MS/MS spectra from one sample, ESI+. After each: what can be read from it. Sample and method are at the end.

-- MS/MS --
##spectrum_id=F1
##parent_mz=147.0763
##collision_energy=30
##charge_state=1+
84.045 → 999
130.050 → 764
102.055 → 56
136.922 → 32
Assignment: C5H10N2O3, seen as [M+H]+; assigned to Glutamine, NC(=O)CCC(N)C(=O)O. Class: Carboxylic acids and derivatives. Eluted at 0.4 min.
Chance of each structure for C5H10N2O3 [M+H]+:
- Glutamine, NC(=O)CCC(N)C(=O)O, p=91%
- not listed, p=9%
Annotated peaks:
- 130.050 = C5H8NO3+
- 102.055 = C4H8NO2+
- 84.045 = C4H6NO+

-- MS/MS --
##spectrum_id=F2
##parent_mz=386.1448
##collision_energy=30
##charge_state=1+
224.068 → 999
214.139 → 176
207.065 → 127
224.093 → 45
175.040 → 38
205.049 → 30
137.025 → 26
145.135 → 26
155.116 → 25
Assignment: Ion formula C17H24NO9+; adduct and structure open. Another ion of the same compound would help confirm this. Eluted at 0.4 min.
Annotated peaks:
- 224.093 = C11H14NO4+
- 224.068 = C11H12O5+•
- 207.065 = C11H11O4+

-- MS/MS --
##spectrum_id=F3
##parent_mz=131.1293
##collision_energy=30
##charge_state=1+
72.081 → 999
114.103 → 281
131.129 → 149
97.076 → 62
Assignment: C5H14N4, seen as [M+H]+; assigned to Agmatine, N=C(N)NCCCCN. Class: Organonitrogen compounds. Eluted at 0.4 min.
Chance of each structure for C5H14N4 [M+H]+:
- Agmatine, N=C(N)NCCCCN, p=93%
- not listed, p=7%
Annotated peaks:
- 131.129 = precursor
- 114.103 = C5H12N3+
- 72.081 = C4H10N+ from *CCCCN

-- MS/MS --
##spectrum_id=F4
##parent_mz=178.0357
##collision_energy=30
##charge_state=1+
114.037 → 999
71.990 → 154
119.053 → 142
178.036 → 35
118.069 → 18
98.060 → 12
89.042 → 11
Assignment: Ion formula C6H12NOS2+; adduct and structure open. Class: Sulfoxides. Eluted at 0.5 min.
Annotated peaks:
- 178.036 = precursor
- 119.053 = C5H11OS+
- 114.037 = C5H8NS+
- 71.990 = C2H2NS+

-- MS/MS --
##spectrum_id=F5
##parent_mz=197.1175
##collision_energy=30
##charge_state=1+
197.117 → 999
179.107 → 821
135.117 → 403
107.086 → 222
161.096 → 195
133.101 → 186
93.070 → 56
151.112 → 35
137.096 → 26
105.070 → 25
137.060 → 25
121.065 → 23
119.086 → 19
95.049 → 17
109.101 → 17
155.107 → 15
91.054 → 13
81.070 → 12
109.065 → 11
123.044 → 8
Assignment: Loliolide, C11H16O3, [M+H]+, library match (level 2). SMILES CC1(C)CC(O)CC2(C)OC(=O)C=C12. Class: Benzofurans. Eluted at 0.5 min.
Annotated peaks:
- 197.117 = precursor
- 179.107 = C11H15O2+
- 161.096 = C11H13O+
- 151.112 = C10H15O+
- 137.096 = C9H13O+
- 137.060 = C8H9O2+
- 135.117 = C10H15+
- 133.101 = C10H13+
- 123.044 = C7H7O2+
- 121.065 = C8H9O+
- 119.086 = C9H11+
- 109.101 = C8H13+
- 109.065 = C7H9O+
- 107.086 = C8H11+
- 105.070 = C8H9+
- 95.049 = C6H7O+
- 93.070 = C7H9+
- 91.054 = C7H7+
- 81.070 = C6H9+

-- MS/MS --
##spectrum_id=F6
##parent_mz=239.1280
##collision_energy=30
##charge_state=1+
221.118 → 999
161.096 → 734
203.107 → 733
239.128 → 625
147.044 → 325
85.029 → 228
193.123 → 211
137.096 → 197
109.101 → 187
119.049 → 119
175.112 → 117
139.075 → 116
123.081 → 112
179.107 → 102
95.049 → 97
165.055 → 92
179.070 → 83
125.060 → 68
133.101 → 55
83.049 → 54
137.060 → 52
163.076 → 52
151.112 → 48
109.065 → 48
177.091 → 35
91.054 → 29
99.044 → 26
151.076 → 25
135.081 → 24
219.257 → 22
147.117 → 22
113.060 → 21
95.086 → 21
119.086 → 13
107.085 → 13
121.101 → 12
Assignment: Likely formula C13H18O4 ([M+H]+, ion C13H19O4+). Eluted at 0.5 min.
Annotated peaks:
- 239.128 = precursor
- 221.118 = C13H17O3+
- 203.107 = C13H15O2+
- 193.123 = C12H17O2+
- 179.107 = C11H15O2+
- 179.070 = C10H11O3+
- 175.112 = C12H15O+
- 165.055 = C9H9O3+
- 163.076 = C10H11O2+
- 161.096 = C11H13O+
- 151.112 = C10H15O+
- 139.075 = C8H11O2+
- 137.096 = C9H13O+
- 137.060 = C8H9O2+
- 133.101 = C10H13+
- 125.060 = C7H9O2+
- 123.081 = C8H11O+
- 119.049 = C8H7O+
- 109.101 = C8H13+
- 109.065 = C7H9O+
- 95.049 = C6H7O+
- 85.029 = C4H5O2+
- 83.049 = C5H7O+

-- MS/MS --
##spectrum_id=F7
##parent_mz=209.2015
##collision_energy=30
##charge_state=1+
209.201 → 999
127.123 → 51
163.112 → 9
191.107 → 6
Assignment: Ion formula C13H25N2+; adduct and structure open. Eluted at 0.5 min.
Annotated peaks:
- 209.201 = precursor
- 127.123 = C7H15N2+

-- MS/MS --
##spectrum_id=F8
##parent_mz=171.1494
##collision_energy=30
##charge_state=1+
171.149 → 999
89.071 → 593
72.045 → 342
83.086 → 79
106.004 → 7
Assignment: Likely formula C9H18N2O ([M+H]+, ion C9H19N2O+). Eluted at 0.5 min.
Chance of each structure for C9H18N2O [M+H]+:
- 3-Cyclohexyl-1,1-dimethylurea, CN(C)C(=O)NC1CCCCC1, p=28%
- not listed, p=72%
Annotated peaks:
- 171.149 = precursor
- 89.071 = C3H9N2O+
- 83.086 = C6H11+
- 72.045 = C3H6NO+

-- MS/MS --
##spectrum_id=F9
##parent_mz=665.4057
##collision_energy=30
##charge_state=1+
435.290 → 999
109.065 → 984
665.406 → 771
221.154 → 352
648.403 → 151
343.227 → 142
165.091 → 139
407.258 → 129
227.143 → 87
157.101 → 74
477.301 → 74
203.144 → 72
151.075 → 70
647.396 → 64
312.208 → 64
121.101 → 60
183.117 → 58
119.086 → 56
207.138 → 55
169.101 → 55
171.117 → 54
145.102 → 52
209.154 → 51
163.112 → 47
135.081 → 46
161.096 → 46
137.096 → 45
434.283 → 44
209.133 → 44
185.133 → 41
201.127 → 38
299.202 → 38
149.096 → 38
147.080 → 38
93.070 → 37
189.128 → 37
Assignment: Best ion formula, uncertain: C40H57O8+. Eluted at 0.5 min.
Annotated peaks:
- 665.406 = precursor
- 648.403 = C40H56O7+•
- 647.396 = C40H55O7+
- 477.301 = C31H41O4+
- 435.290 = C29H39O3+
- 407.258 = C27H35O3+
- 343.227 = C22H31O3+
- 227.143 = C16H19O+
- 221.154 = C14H21O2+
- 209.154 = C13H21O2+
- 209.133 = C16H17+
- 207.138 = C13H19O2+
- 203.144 = C14H19O+
- 185.133 = C14H17+
- 183.117 = C14H15+
- 171.117 = C13H15+
- 169.101 = C13H13+
- 165.091 = C10H13O2+
- 163.112 = C11H15O+
- 161.096 = C11H13O+
- 157.101 = C12H13+
- 151.075 = C9H11O2+
- 145.102 = C11H13+
- 137.096 = C9H13O+
- 135.081 = C9H11O+
- 121.101 = C9H13+
- 119.086 = C9H11+
- 109.065 = C7H9O+

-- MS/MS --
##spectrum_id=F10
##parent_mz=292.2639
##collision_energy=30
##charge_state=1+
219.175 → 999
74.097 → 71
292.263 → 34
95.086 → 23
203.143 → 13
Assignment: Ion formula C19H34NO+; adduct and structure open. Class: Benzene and substituted derivatives. Eluted at 0.6 min.
Annotated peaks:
- 292.263 = precursor
- 219.175 = C15H23O+
- 74.097 = C4H12N+

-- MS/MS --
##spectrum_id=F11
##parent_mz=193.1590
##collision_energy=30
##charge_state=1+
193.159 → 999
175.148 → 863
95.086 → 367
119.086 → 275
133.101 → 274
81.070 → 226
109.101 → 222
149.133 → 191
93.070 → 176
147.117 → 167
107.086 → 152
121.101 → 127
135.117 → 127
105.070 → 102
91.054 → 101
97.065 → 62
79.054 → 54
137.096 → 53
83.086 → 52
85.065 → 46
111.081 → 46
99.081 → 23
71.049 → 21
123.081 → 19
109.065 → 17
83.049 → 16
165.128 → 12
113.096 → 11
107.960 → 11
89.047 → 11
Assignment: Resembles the [M+H-2H2O]+ spectrum of 12-Hydroxy lauric acid (O=C(O)CCCCCCCCCCCO, m/z 181.1587); the precursor differs by +C. (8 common, 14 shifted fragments) That gives C13H21O+. The scaffold is a hypothesis. Eluted at 0.6 min.
Annotated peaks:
- 193.159 = precursor
- 175.148 = C13H19+
- 149.133 = C11H17+
- 147.117 = C11H15+
- 137.096 = C9H13O+
- 135.117 = C10H15+
- 133.101 = C10H13+
- 123.081 = C8H11O+
- 121.101 = C9H13+
- 119.086 = C9H11+
- 113.096 = C7H13O+
- 111.081 = C7H11O+
- 109.101 = C8H13+
- 109.065 = C7H9O+
- 107.086 = C8H11+
- 105.070 = C8H9+
- 99.081 = C6H11O+
- 97.065 = C6H9O+
- 95.086 = C7H11+
- 93.070 = C7H9+
- 91.054 = C7H7+
- 85.065 = C5H9O+
- 83.086 = C6H11+
- 83.049 = C5H7O+
- 81.070 = C6H9+
- 79.054 = C6H7+
- 71.049 = C4H7O+

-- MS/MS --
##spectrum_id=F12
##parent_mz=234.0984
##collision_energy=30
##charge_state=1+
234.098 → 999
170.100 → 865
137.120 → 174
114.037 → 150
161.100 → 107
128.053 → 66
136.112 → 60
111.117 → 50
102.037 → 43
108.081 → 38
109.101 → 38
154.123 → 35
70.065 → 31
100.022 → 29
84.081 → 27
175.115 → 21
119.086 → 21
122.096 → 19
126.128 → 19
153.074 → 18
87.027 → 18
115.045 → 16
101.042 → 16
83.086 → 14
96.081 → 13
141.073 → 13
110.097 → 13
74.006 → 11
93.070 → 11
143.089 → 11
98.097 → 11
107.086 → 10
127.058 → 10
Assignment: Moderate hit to 1-isothiocyanato-8-methanesulfinyloctane, CS(=O)CCCCCCCCN=C=S; C10H19NOS2 as [M+H]+. The formula is firmer than the structure. Belongs to Organosulfur compounds / Sulfoxides. Eluted at 0.6 min.
Annotated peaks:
- 234.098 = precursor
- 175.115 = C9H19OS+
- 170.100 = C9H16NS+
- 161.100 = C8H17OS+
- 153.074 = C9H13S+
- 143.089 = C8H15S+
- 141.073 = C8H13S+
- 136.112 = C9H14N+
- 128.053 = C6H10NS+
- 127.058 = C7H11S+
- 126.128 = C8H16N+
- 122.096 = C8H12N+
- 119.086 = C9H11+
- 114.037 = C5H8NS+

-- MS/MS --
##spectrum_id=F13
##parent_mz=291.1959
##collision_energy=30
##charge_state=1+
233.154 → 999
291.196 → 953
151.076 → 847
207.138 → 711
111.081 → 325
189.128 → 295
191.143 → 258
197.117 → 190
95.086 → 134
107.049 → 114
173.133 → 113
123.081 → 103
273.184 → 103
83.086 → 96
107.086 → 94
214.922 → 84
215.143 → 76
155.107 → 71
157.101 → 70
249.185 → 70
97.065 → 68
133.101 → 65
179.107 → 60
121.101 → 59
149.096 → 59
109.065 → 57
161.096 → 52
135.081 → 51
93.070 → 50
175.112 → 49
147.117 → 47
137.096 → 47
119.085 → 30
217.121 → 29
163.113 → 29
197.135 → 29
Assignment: Ion formula C18H27O3+; adduct and structure open. Eluted at 0.6 min.
Annotated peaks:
- 291.196 = precursor
- 249.185 = C16H25O2+
- 233.154 = C15H21O2+
- 215.143 = C15H19O+
- 207.138 = C13H19O2+
- 197.117 = C11H17O3+
- 191.143 = C13H19O+
- 189.128 = C13H17O+
- 179.107 = C11H15O2+
- 175.112 = C12H15O+
- 173.133 = C13H17+
- 161.096 = C11H13O+
- 157.101 = C12H13+
- 155.107 = C9H15O2+
- 151.076 = C9H11O2+
- 149.096 = C10H13O+
- 147.117 = C11H15+
- 137.096 = C9H13O+
- 135.081 = C9H11O+
- 133.101 = C10H13+
- 123.081 = C8H11O+
- 121.101 = C9H13+
- 111.081 = C7H11O+
- 109.065 = C7H9O+
- 107.086 = C8H11+
- 107.049 = C7H7O+
- 97.065 = C6H9O+
- 95.086 = C7H11+
- 93.070 = C7H9+
- 83.086 = C6H11+

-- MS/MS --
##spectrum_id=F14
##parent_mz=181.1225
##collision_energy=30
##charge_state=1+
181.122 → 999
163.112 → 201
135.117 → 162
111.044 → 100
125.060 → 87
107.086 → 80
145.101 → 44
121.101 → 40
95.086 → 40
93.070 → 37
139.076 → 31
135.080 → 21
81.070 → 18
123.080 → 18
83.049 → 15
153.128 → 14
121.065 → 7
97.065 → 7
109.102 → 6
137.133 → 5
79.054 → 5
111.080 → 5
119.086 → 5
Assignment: Neutral formula C11H16O2 ([M+H]+); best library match Dihydroactinidiolide, SMILES CC1(C)CCCC2(C)OC(=O)C=C12. Class: Organoheterocyclic compounds > Benzofurans. Eluted at 0.6 min.
Annotated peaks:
- 181.122 = precursor
- 163.112 = C11H15O+
- 153.128 = C10H17O+
- 145.101 = C11H13+
- 139.076 = C8H11O2+
- 137.133 = C10H17+
- 135.117 = C10H15+
- 125.060 = C7H9O2+
- 123.080 = C8H11O+
- 121.101 = C9H13+
- 121.065 = C8H9O+
- 119.086 = C9H11+
- 111.044 = C6H7O2+
- 109.102 = C8H13+
- 107.086 = C8H11+
- 97.065 = C6H9O+
- 95.086 = C7H11+
- 93.070 = C7H9+
- 81.070 = C6H9+
- 79.054 = C6H7+

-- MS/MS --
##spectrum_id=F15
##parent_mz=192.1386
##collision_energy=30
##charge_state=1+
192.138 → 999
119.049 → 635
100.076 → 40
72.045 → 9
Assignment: Ion formula C12H18NO+; adduct and structure open. Class: Benzene and substituted derivatives. Eluted at 0.6 min.
Annotated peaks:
- 192.138 = precursor
- 119.049 = C8H7O+
- 100.076 = C5H10NO+

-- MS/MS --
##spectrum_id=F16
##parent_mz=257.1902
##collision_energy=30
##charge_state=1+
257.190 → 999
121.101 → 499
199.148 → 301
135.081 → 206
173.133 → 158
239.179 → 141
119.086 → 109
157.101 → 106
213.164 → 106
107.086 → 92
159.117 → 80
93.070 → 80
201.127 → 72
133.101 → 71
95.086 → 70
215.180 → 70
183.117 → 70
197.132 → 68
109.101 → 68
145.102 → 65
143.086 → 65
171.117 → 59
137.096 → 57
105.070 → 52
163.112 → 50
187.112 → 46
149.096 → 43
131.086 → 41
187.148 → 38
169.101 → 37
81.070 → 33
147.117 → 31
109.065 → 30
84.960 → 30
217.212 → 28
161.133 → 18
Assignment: Ion formula C18H25O+; adduct and structure open. Class: Prenol lipids. Eluted at 0.6 min.
Annotated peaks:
- 257.190 = precursor
- 239.179 = C18H23+
- 215.180 = C16H23+
- 213.164 = C16H21+
- 201.127 = C14H17O+
- 199.148 = C15H19+
- 197.132 = C15H17+
- 187.148 = C14H19+
- 187.112 = C13H15O+
- 183.117 = C14H15+
- 173.133 = C13H17+
- 171.117 = C13H15+
- 169.101 = C13H13+
- 163.112 = C11H15O+
- 159.117 = C12H15+
- 157.101 = C12H13+
- 149.096 = C10H13O+
- 147.117 = C11H15+
- 145.102 = C11H13+
- 143.086 = C11H11+
- 137.096 = C9H13O+
- 135.081 = C9H11O+
- 133.101 = C10H13+
- 131.086 = C10H11+
- 121.101 = C9H13+
- 119.086 = C9H11+
- 109.101 = C8H13+
- 109.065 = C7H9O+
- 107.086 = C8H11+
- 105.070 = C8H9+
- 95.086 = C7H11+
- 93.070 = C7H9+
- 81.070 = C6H9+

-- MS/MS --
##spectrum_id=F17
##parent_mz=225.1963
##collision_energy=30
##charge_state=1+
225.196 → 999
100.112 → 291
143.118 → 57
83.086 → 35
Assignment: C13H24N2O, seen as [M+H]+; assigned to Dicyclohexylurea, O=C(NC1CCCCC1)NC1CCCCC1. Class: Organic carbonic acids and derivatives. Eluted at 0.6 min.
Chance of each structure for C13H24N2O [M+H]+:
- Dicyclohexylurea, O=C(NC1CCCCC1)NC1CCCCC1, p=98%
- not listed, p=2%
Annotated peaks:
- 225.196 = precursor
- 143.118 = C7H15N2O+ from *NC(=O)NC1CCCCC1
- 100.112 = C6H14N+ from *NC1CCCCC1
- 83.086 = C6H11+ from *C1CCCCC1

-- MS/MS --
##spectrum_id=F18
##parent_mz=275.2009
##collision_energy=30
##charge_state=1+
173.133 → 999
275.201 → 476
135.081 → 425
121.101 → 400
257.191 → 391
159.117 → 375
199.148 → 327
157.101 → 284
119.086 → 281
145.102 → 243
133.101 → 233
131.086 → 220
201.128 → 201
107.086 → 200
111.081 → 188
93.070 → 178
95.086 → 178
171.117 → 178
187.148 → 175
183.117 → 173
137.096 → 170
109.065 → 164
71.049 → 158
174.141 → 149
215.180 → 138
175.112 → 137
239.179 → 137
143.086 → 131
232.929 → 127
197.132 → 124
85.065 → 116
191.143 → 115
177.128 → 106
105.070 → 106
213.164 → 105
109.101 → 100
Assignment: Ion formula C18H27O2+; adduct and structure open. Class: Prenol lipids. Eluted at 0.7 min.
Annotated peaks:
- 275.201 = precursor
- 257.191 = C18H25O+
- 239.179 = C18H23+
- 215.180 = C16H23+
- 213.164 = C16H21+
- 201.128 = C14H17O+
- 199.148 = C15H19+
- 197.132 = C15H17+
- 191.143 = C13H19O+
- 187.148 = C14H19+
- 177.128 = C12H17O+
- 175.112 = C12H15O+
- 174.141 = C13H18+•
- 173.133 = C13H17+
- 171.117 = C13H15+
- 159.117 = C12H15+
- 157.101 = C12H13+
- 145.102 = C11H13+
- 143.086 = C11H11+
- 137.096 = C9H13O+
- 135.081 = C9H11O+
- 133.101 = C10H13+
- 131.086 = C10H11+
- 121.101 = C9H13+
- 119.086 = C9H11+
- 111.081 = C7H11O+
- 109.101 = C8H13+
- 109.065 = C7H9O+
- 107.086 = C8H11+
- 105.070 = C8H9+
- 95.086 = C7H11+
- 93.070 = C7H9+
- 85.065 = C5H9O+
- 71.049 = C4H7O+

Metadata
Sample origin: Arabidopsis thaliana
Instrument: Thermo Q Exactive HF hybrid Orbitrap
Material: plant tissue
Method: lipidomics, CSH C18, positive mode
Data set: Arabidopsis Nit1 knockout metabolomics
Repository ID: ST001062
